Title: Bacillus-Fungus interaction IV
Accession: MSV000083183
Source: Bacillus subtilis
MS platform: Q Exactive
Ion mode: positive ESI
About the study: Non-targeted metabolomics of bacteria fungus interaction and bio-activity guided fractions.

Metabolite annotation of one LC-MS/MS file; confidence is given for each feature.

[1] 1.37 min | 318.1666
strong (>30%): 86.097 [C5H12N+] 132.102 [C6H14NO2+]
medium (5-30%): 84.045 [C4H6NO+] 102.055 [C4H8NO2+] 129.102 [C6H13N2O+] 141.066 [C6H9N2O2+] 143.118 [C7H15N2O+] 159.077 [C6H11N2O3+] 169.061 [C7H9N2O3+] 187.072 [C7H11N2O4+] 189.124 [C8H17N2O3+] 254.151 [C12H20N3O3+]
weak (<5%): 113.071 300.155 [C13H22N3O5+]
Identity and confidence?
Ion C13H24N3O6+, likely [M+H]+ of C13H23N3O6; structure open. Likely class: Carboxylic acids and derivatives.
Candidates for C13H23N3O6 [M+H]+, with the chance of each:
  0.16 Glu-Gly-Leu, CC(C)CC(NC(=O)CNC(=O)C(N)CCC(=O)O)C(=O)O
  0.08 Glu-Gly-Ile, CCC(C)C(NC(=O)CNC(=O)C(N)CCC(=O)O)C(=O)O
  0.76 something else

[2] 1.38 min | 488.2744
strong (>30%): 86.097 [C5H12N+] 199.181 [C11H23N2O+] 244.093 [C9H14N3O5+] 262.104 [C9H16N3O6+]
medium (5-30%): 84.045 [C4H6NO+] 101.071 [C4H9N2O+] 129.102 [C6H13N2O+] 130.050 [C5H8NO3+] 147.077 [C5H11N2O3+] 201.123 [C9H17N2O3+] 227.067 [C9H11N2O5+] 227.176 [C12H23N2O2+] 245.077 [C9H13N2O6+] 488.273 [C21H38N5O8+ precursor]
What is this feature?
Ion C21H38N5O8+, likely [M+H]+ of C21H37N5O8; structure open.

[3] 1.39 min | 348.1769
strong (>30%): 86.097 [C5H12N+] 126.055 [C6H8NO2+] 132.102 [C6H14NO2+] 171.077 [C7H11N2O3+] 189.087 [C7H13N2O4+] 217.082 [C8H13N2O5+]
medium (5-30%): 84.044 [C4H6NO+] 102.055 [C4H8NO2+] 129.066 [C5H9N2O2+] 129.103 [C6H13N2O+] 144.066 [C6H10NO3+] 154.050 [C7H8NO3+] 199.072 [C8H11N2O4+] 247.129 [C10H19N2O5+]
Best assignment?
Ion C14H26N3O7+, likely [M+H]+ of C14H25N3O7; structure open.

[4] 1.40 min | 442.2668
strong (>30%): 230.114 [C9H16N3O4+]
medium (5-30%): 86.097 [C5H12N+] 133.061 [C4H9N2O3+] 185.165 [C10H21N2O+] 213.087 [C9H13N2O4+] 442.272
weak (<5%): 169.134 211.144 213.160 329.182
Best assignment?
Ion C20H36N5O6+, likely [M+H]+ of C20H35N5O6; structure open.
Candidates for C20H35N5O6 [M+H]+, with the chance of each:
  0.10 CCC(C)C(N)C(=O)NC(C(=O)N1CCCC1C(=O)NC(CC(N)=O)C(=O)O)C(C)C (in silico)
  0.07 CC(C)CC(N)C(=O)NC(C(=O)N1CCCC1C(=O)NC(CC(N)=O)C(=O)O)C(C)C (in silico)
  0.83 something else

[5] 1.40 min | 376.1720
strong (>30%): 86.097 [C5H12N+] 132.102 [C6H14NO2+] 181.061 [C8H9N2O3+] 217.082 [C8H13N2O5+] 245.077 [C9H13N2O6+]
medium (5-30%): 84.045 [C4H6NO+] 88.039 [C3H6NO2+] 102.055 [C4H8NO2+] 129.102 [C6H13N2O+] 157.061 [C6H9N2O3+] 172.061 [C7H10NO4+] 197.129 [C10H17N2O2+] 199.071 [C8H11N2O4+] 227.066 [C9H11N2O5+]
What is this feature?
Ion C15H26N3O8+, likely [M+H]+ of C15H25N3O8; structure open. Likely class: Polypeptides.
Candidates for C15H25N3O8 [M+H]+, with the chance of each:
  0.10 Asp-Glu-Leu, CC(C)CC(NC(=O)C(CCC(=O)O)NC(=O)C(N)CC(=O)O)C(=O)O
  0.07 Asp-Glu-Ile, CCC(C)C(NC(=O)C(CCC(=O)O)NC(=O)C(N)CC(=O)O)C(=O)O
  0.04 Glu-Asp-Ile, CCC(C)C(NC(=O)C(CC(=O)O)NC(=O)C(N)CCC(=O)O)C(=O)O
  0.79 something else

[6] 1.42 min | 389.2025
strong (>30%): 84.045 [C4H6NO+] 84.081 [C5H10N+] 86.097 [C5H12N+] 102.055 [C4H8NO2+] 129.066 [C5H9N2O2+] 129.102 [C6H13N2O+] 132.102 [C6H14NO2+] 187.072 [C7H11N2O4+] 240.098 [C10H14N3O4+] 243.134 [C11H19N2O4+] 258.109 [C10H16N3O5+]
medium (5-30%): 197.128 [C10H17N2O2+] 212.103 [C9H14N3O3+] 240.134 [C11H18N3O3+]
Annotation?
Ion C16H29N4O7+, likely [M+H]+ of C16H28N4O7; structure open.
Candidates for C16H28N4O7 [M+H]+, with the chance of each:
  0.06 Gln-Glu-Ile, CCC(C)C(NC(=O)C(CCC(=O)O)NC(=O)C(N)CCC(N)=O)C(=O)O
  0.04 Glu-Gln-Ile, CCC(C)C(NC(=O)C(CCC(N)=O)NC(=O)C(N)CCC(=O)O)C(=O)O
  0.90 something else

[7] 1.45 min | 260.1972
strong (>30%): 84.081 [C5H10N+] 260.197 [C12H26N3O3+ precursor]
medium (5-30%): 86.097 [C5H12N+] 129.102 [C6H13N2O+] 130.086 [C6H12NO2+] 147.113 [C6H15N2O2+] 243.171 [C12H23N2O3+]
weak (<5%): 101.107 [C5H13N2+]
Annotation?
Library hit: H-Lys-Leu-OH; C12H25N3O3; [M+H]+; OC(=O)C(CC(C)C)NC(=O)C(N)CCCCN. Alternative with the same formula: Lysyl-Isoleucine (CCC(C)C(NC(=O)C(N)CCCCN)C(=O)O). Belongs to Organic acids and derivatives / Carboxylic acids and derivatives.

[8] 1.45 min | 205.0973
strong (>30%): 146.060 [C9H8NO+] 188.071 [C11H10NO2+]
medium (5-30%): 118.065 [C8H8N+] 144.081 [C10H10N+] 159.092 [C10H11N2+]
weak (<5%): 120.081 132.081 [C9H10N+] 170.060 [C11H8NO+]
Annotation?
[M+H]+ of Tryptophan (C11H12N2O2); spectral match. NC(Cc1c[nH]c2ccccc12)C(=O)O The isomer O=C(O)CNCc1c[nH]c2ccccc12 fits about as well. Belongs to Indoles and derivatives.

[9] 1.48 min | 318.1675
strong (>30%): 86.097 [C5H12N+] 132.102 [C6H14NO2+]
medium (5-30%): 84.045 [C4H6NO+] 84.081 [C5H10N+] 128.107 [C7H14NO+] 129.102 [C6H13N2O+] 141.066 [C6H9N2O2+] 143.118 [C7H15N2O+] 169.061 [C7H9N2O3+] 173.129 [C8H17N2O2+] 189.124 [C8H17N2O3+] 201.123 [C9H17N2O3+] 219.134 [C9H19N2O4+] 254.151 [C12H20N3O3+]
Identity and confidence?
Ion C13H24N3O6+, likely [M+H]+ of C13H23N3O6; structure open.

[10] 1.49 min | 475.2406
strong (>30%): 86.097 [C5H12N+] 201.123 [C9H17N2O3+]
medium (5-30%): 84.081 [C5H10N+] 102.055 [C4H8NO2+] 129.102 [C6H13N2O+] 183.113 [C9H15N2O2+] 185.165 [C10H21N2O+] 197.128 [C10H17N2O2+] 213.161 [C11H21N2O2+] 215.140 [C10H19N2O3+] 229.119 [C10H17N2O4+] 233.114 [C9H17N2O5+] 243.135 [C11H19N2O4+] 247.130 [C10H19N2O5+]
Which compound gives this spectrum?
Ion C20H35N4O9+, likely [M+H]+ of C20H34N4O9; structure open. Likely class: Polypeptides.

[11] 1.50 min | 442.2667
strong (>30%): 230.114 [C9H16N3O4+]
medium (5-30%): 86.097 [C5H12N+] 116.071 [C5H10NO2+] 133.061 [C4H9N2O3+] 185.165 [C10H21N2O+] 195.077 [C9H11N2O3+] 213.087 [C9H13N2O4+] 213.160 [C11H21N2O2+]
weak (<5%): 87.055 171.077 173.093 196.061 [C9H10NO4+] 212.103 327.202 [C15H27N4O4+]
What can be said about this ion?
Ion C20H36N5O6+, likely [M+H]+ of C20H35N5O6; structure open.
Candidates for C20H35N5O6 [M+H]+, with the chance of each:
  0.10 CCC(C)C(N)C(=O)NC(C(=O)N1CCCC1C(=O)NC(CC(N)=O)C(=O)O)C(C)C (in silico)
  0.07 CC(C)CC(N)C(=O)NC(C(=O)N1CCCC1C(=O)NC(CC(N)=O)C(=O)O)C(C)C (in silico)
  0.83 something else

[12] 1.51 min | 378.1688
strong (>30%): 201.123 [C9H17N2O3+] 229.119 [C10H17N2O4+] 261.091 [C10H17N2O4S+]
medium (5-30%): 84.045 [C4H6NO+] 102.055 [C4H8NO2+] 104.053 [C4H10NS+] 133.032 [C5H9O2S+] 150.058 [C5H12NO2S+] 167.082 [C8H11N2O2+] 183.113 [C9H15N2O2+] 213.087 [C9H13N2O4+] 215.085 [C9H15N2O2S+] 217.136 [C10H21N2OS+] 279.102 [C10H19N2O5S+]
Best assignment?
Ion C15H28N3O6S+, likely [M+H]+ of C15H27N3O6S; structure open. Likely class: Polypeptides.
Candidates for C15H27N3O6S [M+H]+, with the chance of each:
  0.44 Val-Glu-Met, CSCCC(NC(=O)C(CCC(=O)O)NC(=O)C(N)C(C)C)C(=O)O
  0.03 Glu-Val-Met, CSCCC(NC(=O)C(NC(=O)C(N)CCC(=O)O)C(C)C)C(=O)O
  0.53 something else

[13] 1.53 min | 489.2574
strong (>30%): 86.097 [C5H12N+] 148.061 [C5H10NO4+] 215.139 [C10H19N2O3+] 243.134 [C11H19N2O4+] 247.129 [C10H19N2O5+]
medium (5-30%): 84.045 [C4H6NO+] 102.055 [C4H8NO2+] 129.065 [C5H9N2O2+] 129.102 [C6H13N2O+] 130.050 [C5H8NO3+] 197.129 [C10H17N2O2+] 201.124 [C9H17N2O3+] 229.118 [C10H17N2O4+] 261.144 [C11H21N2O5+]
Best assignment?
Ion C21H37N4O9+, likely [M+H]+ of C21H36N4O9; structure open.

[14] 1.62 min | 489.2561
strong (>30%): 86.097 [C5H12N+] 148.061 [C5H10NO4+] 215.139 [C10H19N2O3+] 243.134 [C11H19N2O4+] 247.129 [C10H19N2O5+]
medium (5-30%): 84.044 [C4H6NO+] 102.055 [C4H8NO2+] 129.066 [C5H9N2O2+] 130.050 [C5H8NO3+] 197.129 [C10H17N2O2+] 201.123 [C9H17N2O3+] 225.124 [C11H17N2O3+] 261.145 [C11H21N2O5+] 324.192 [C16H26N3O4+]
What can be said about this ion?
Ion C21H37N4O9+, likely [M+H]+ of C21H36N4O9; structure open. Likely class: Polypeptides.

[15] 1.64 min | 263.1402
strong (>30%): 86.097 [C5H12N+] 263.139 [C14H19N2O3+ precursor]
medium (5-30%): 84.081 [C5H10N+] 104.053 120.081 [C8H10N+] 129.102 [C6H13N2O+] 150.059 166.086 [C9H12NO2+] 217.135 [C13H17N2O+]
weak (<5%): 110.071 133.032 136.076 [C8H10NO+] 169.134
Best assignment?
The ion is C14H19N2O3+. May be an in-source fragment.

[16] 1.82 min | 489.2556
strong (>30%): 86.097 [C5H12N+]
medium (5-30%): 102.055 [C4H8NO2+] 129.102 [C6H13N2O+] 148.060 [C5H10NO4+] 199.181 [C11H23N2O+] 201.123 [C9H17N2O3+] 215.139 [C10H19N2O3+] 229.118 [C10H17N2O4+] 243.134 [C11H19N2O4+] 245.076 [C9H13N2O6+] 245.187 [C12H25N2O3+] 247.129 [C10H19N2O5+] 261.145 [C11H21N2O5+] 263.086
Annotation?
Ion C21H37N4O9+, likely [M+H]+ of C21H36N4O9; structure open.

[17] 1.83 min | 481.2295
strong (>30%): 86.097 [C5H12N+] 136.076 [C8H10NO+]
medium (5-30%): 102.055 [C4H8NO2+] 120.081 [C8H10N+] 129.102 [C6H13N2O+] 148.061 [C5H10NO4+] 182.082 [C9H12NO3+] 193.098 [C10H13N2O2+] 201.123 [C9H17N2O3+] 229.119 [C10H17N2O4+] 239.103 [C11H15N2O4+] 251.103 [C12H15N2O4+] 253.119 [C12H17N2O4+] 311.124 [C14H19N2O6+]
Identity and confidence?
Ion C22H33N4O8+, likely [M+H]+ of C22H32N4O8; structure open. Likely class: Polypeptides.

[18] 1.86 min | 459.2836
strong (>30%): 86.097 [C5H12N+] 148.061 [C5H10NO4+] 185.165 [C10H21N2O+] 213.160 [C11H21N2O2+] 247.129 [C10H19N2O5+]
medium (5-30%): 129.102 [C6H13N2O+] 133.061 [C4H9N2O3+] 171.149 [C9H19N2O+] 199.145 [C10H19N2O2+] 229.155 [C11H21N2O3+] 312.228 [C16H30N3O3+] 346.169
weak (<5%): 147.113 200.184
Annotation?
Ion C21H39N4O7+, likely [M+H]+ of C21H38N4O7; structure open. Likely class: Polypeptides.

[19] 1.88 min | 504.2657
strong (>30%): 86.097 [C5H12N+] 183.113 [C9H15N2O2+] 201.087 [C8H13N2O4+] 201.124 [C9H17N2O3+] 229.119 [C10H17N2O4+] 240.134 [C11H18N3O3+]
medium (5-30%): 102.055 [C4H8NO2+] 118.086 [C5H12NO2+] 159.113 [C7H15N2O2+] 173.093 [C7H13N2O3+] 187.108 [C8H15N2O3+] 215.140 [C10H19N2O3+] 247.130 [C10H19N2O5+] 387.188 [C16H27N4O7+]
Best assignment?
Ion C21H38N5O9+, likely [M+H]+ of C21H37N5O9; structure open.

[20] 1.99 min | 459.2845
strong (>30%): 86.097 [C5H12N+] 199.181 [C11H23N2O+] 227.176 [C12H23N2O2+] 233.113 [C9H17N2O5+]
medium (5-30%): 148.061 [C5H10NO4+] 171.149 [C9H19N2O+] 185.165 [C10H21N2O+] 213.160 [C11H21N2O2+] 247.129 [C10H19N2O5+] 261.145 [C11H21N2O5+]
weak (<5%): 129.102 199.144 326.245
What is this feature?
Ion C21H39N4O7+, likely [M+H]+ of C21H38N4O7; structure open.

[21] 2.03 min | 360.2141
strong (>30%): 86.097 [C5H12N+] 201.123 [C9H17N2O3+] 215.139 [C10H19N2O3+] 229.119 [C10H17N2O4+] 243.134 [C11H19N2O4+]
medium (5-30%): 84.045 [C4H6NO+] 102.055 [C4H8NO2+] 110.071 [C5H8N3+] 116.071 [C5H10NO2+] 118.086 [C5H12NO2+] 132.102 [C6H14NO2+] 183.113 [C9H15N2O2+] 197.129 [C10H17N2O2+] 247.111
What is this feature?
Ion C16H30N3O6+, likely [M+H]+ of C16H29N3O6; structure open.

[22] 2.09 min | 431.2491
strong (>30%): 86.097 [C5H12N+]
medium (5-30%): 102.055 [C4H8NO2+] 129.102 [C6H13N2O+] 157.134 [C8H17N2O+] 173.092 [C7H13N2O3+] 189.124 [C8H17N2O3+] 197.129 [C10H17N2O2+] 201.087 [C8H13N2O4+] 201.124 [C9H17N2O3+] 215.139 [C10H19N2O3+] 229.119 [C10H17N2O4+] 231.171 [C11H23N2O3+] 243.134 [C11H19N2O4+] 300.155 [C13H22N3O5+]
What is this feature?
Ion C19H35N4O7+, likely [M+H]+ of C19H34N4O7; structure open.

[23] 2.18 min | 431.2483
strong (>30%): 86.097 [C5H12N+] 229.119 [C10H17N2O4+]
medium (5-30%): 132.102 [C6H14NO2+] 143.118 [C7H15N2O+] 157.134 [C8H17N2O+] 171.113 [C8H15N2O2+] 183.113 [C9H15N2O2+] 187.072 [C7H11N2O4+] 197.129 [C10H17N2O2+] 201.124 [C9H17N2O3+] 203.139 [C9H19N2O3+] 243.134 [C11H19N2O4+] 247.110 300.156 [C13H22N3O5+]
Which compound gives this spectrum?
Ion C19H35N4O7+, likely [M+H]+ of C19H34N4O7; structure open.

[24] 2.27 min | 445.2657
strong (>30%): 86.097 [C5H12N+] 171.149 [C9H19N2O+] 185.165 [C10H21N2O+] 199.144 [C10H19N2O2+] 213.160 [C11H21N2O2+] 247.129 [C10H19N2O5+]
medium (5-30%): 132.102 [C6H14NO2+] 187.108 [C8H15N2O3+] 201.123 [C9H17N2O3+] 215.103 [C9H15N2O4+] 229.119 [C10H17N2O4+] 233.113 [C9H17N2O5+] 243.134 [C11H19N2O4+] 314.171 [C14H24N3O5+]
Which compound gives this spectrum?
Ion C20H37N4O7+, likely [M+H]+ of C20H36N4O7; structure open.

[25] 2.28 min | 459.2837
strong (>30%): 86.097 [C5H12N+] 183.113 [C9H15N2O2+] 185.165 [C10H21N2O+] 213.160 [C11H21N2O2+] 229.119 [C10H17N2O4+]
medium (5-30%): 84.045 [C4H6NO+] 118.086 [C5H12NO2+] 171.149 [C9H19N2O+] 201.124 [C9H17N2O3+] 215.139 [C10H19N2O3+] 217.155 [C10H21N2O3+] 243.134 [C11H19N2O4+] 247.130 [C10H19N2O5+] 342.203 [C16H28N3O5+]
Identity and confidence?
Ion C21H39N4O7+, likely [M+H]+ of C21H38N4O7; structure open.

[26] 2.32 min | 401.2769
strong (>30%): 86.097 [C5H12N+] 143.118 [C7H15N2O+] 157.134 [C8H17N2O+] 171.113 [C8H15N2O2+] 171.149 [C9H19N2O+] 185.129 [C9H17N2O2+] 199.144 [C10H19N2O2+] 203.139 [C9H19N2O3+]
medium (5-30%): 132.102 [C6H14NO2+] 185.165 [C10H21N2O+] 213.160 [C11H21N2O2+] 217.155 [C10H21N2O3+] 231.171 [C11H23N2O3+] 270.181 [C13H24N3O3+]
Best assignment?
Ion C19H37N4O5+, likely [M+H]+ of C19H36N4O5; structure open.

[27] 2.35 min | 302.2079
strong (>30%): 86.097 [C5H12N+]
medium (5-30%): 132.102 [C6H14NO2+] 143.118 [C7H15N2O+] 171.113 [C8H15N2O2+] 189.123 [C8H17N2O3+]
weak (<5%): 75.056 84.081 [C5H10N+] 129.102 [C6H13N2O+]
What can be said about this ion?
Ion C14H28N3O4+, likely [M+H]+ of C14H27N3O4; structure open.
Candidates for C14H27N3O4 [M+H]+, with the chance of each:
  0.17 Gly-Ile-Ile, CCC(C)C(NC(=O)C(NC(=O)CN)C(C)CC)C(=O)O
  0.05 Gly-Leu-Ile, CCC(C)C(NC(=O)C(CC(C)C)NC(=O)CN)C(=O)O
  0.04 Gly-Ile-Leu, CCC(C)C(NC(=O)CN)C(=O)NC(CC(C)C)C(=O)O
  0.74 something else

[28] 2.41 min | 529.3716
strong (>30%): 86.097 [C5H12N+] 129.102 [C6H13N2O+] 186.124 [C8H16N3O2+] 529.371 [C25H49N6O6+ precursor]
medium (5-30%): 84.081 [C5H10N+] 169.097 [C8H13N2O2+] 185.165 [C10H21N2O+] 204.135 [C8H18N3O3+] 213.160 [C11H21N2O2+] 260.197 [C12H26N3O3+] 317.219 [C14H29N4O4+] 398.277 [C19H36N5O4+] 416.288 [C19H38N5O5+]
weak (<5%): 141.102 [C7H13N2O+]
Which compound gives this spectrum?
Ion C25H49N6O6+, likely [M+H]+ of C25H48N6O6; structure open. Likely class: Carboxylic acids and derivatives.

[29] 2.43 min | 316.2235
strong (>30%): 86.097 [C5H12N+] 157.134 [C8H17N2O+] 185.129 [C9H17N2O2+]
medium (5-30%): 132.102 [C6H14NO2+] 203.139 [C9H19N2O3+]
weak (<5%): 84.081 129.102 245.186
Best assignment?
Ion C15H30N3O4+, likely [M+H]+ of C15H29N3O4; structure open.
Candidates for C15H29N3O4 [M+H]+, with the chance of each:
  0.08 Ala-Ile-Ile, CCC(C)C(NC(=O)C(NC(=O)C(C)N)C(C)CC)C(=O)O
  0.06 Ala-Ile-Leu, CCC(C)C(NC(=O)C(C)N)C(=O)NC(CC(C)C)C(=O)O
  0.05 Ala-Leu-Ile, CCC(C)C(NC(=O)C(CC(C)C)NC(=O)C(C)N)C(=O)O
  0.03 Ala-Leu-Leu, CC(C)CC(NC(=O)C(CC(C)C)NC(=O)C(C)N)C(=O)O
  0.78 something else

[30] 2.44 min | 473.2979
strong (>30%): 86.097 [C5H12N+] 199.181 [C11H23N2O+] 229.119 [C10H17N2O4+]
medium (5-30%): 118.086 [C5H12NO2+] 183.113 [C9H15N2O2+] 227.176 [C12H23N2O2+] 243.133 [C11H19N2O4+] 247.129 [C10H19N2O5+]
weak (<5%): 84.044 102.055 129.102 211.108 215.140 [C10H19N2O3+] 356.219 [C17H30N3O5+]
Which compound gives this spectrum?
Ion C22H41N4O7+, likely [M+H]+ of C22H40N4O7; structure open.

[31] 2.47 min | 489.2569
strong (>30%): 86.097 [C5H12N+] 197.129 [C10H17N2O2+] 201.123 [C9H17N2O3+] 215.139 [C10H19N2O3+] 247.129 [C10H19N2O5+]
medium (5-30%): 84.045 [C4H6NO+] 88.040 [C3H6NO2+] 102.055 [C4H8NO2+] 129.066 [C5H9N2O2+] 132.102 [C6H14NO2+] 225.124 [C11H17N2O3+] 229.119 [C10H17N2O4+] 243.134 [C11H19N2O4+] 340.151 [C15H22N3O6+]
What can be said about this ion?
Ion C21H37N4O9+, likely [M+H]+ of C21H36N4O9; structure open. Likely class: Polypeptides.

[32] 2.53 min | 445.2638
strong (>30%): 86.097 [C5H12N+] 157.134 [C8H17N2O+] 185.129 [C9H17N2O2+] 197.129 [C10H17N2O2+] 243.134 [C11H19N2O4+]
medium (5-30%): 84.045 [C4H6NO+] 102.055 [C4H8NO2+] 129.066 [C5H9N2O2+] 132.102 [C6H14NO2+] 215.139 [C10H19N2O3+] 225.123 [C11H17N2O3+] 233.150 [C10H21N2O4+] 261.145 [C11H21N2O5+] 314.171 [C14H24N3O5+]
What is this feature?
Ion C20H37N4O7+, likely [M+H]+ of C20H36N4O7; structure open. Likely class: Polypeptides.

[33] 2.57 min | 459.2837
strong (>30%): 86.097 [C5H12N+] 185.165 [C10H21N2O+]
medium (5-30%): 129.102 [C6H13N2O+] 187.108 [C8H15N2O3+] 201.123 [C9H17N2O3+] 203.121 213.160 [C11H21N2O2+] 215.103 [C9H15N2O4+] 229.119 [C10H17N2O4+] 231.117 [C18H15+] 231.170 [C11H23N2O3+] 247.129 [C10H19N2O5+] 263.139 328.186 [C15H26N3O5+]
Identity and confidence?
Ion C21H39N4O7+, likely [M+H]+ of C21H38N4O7; structure open. Likely class: Polypeptides.
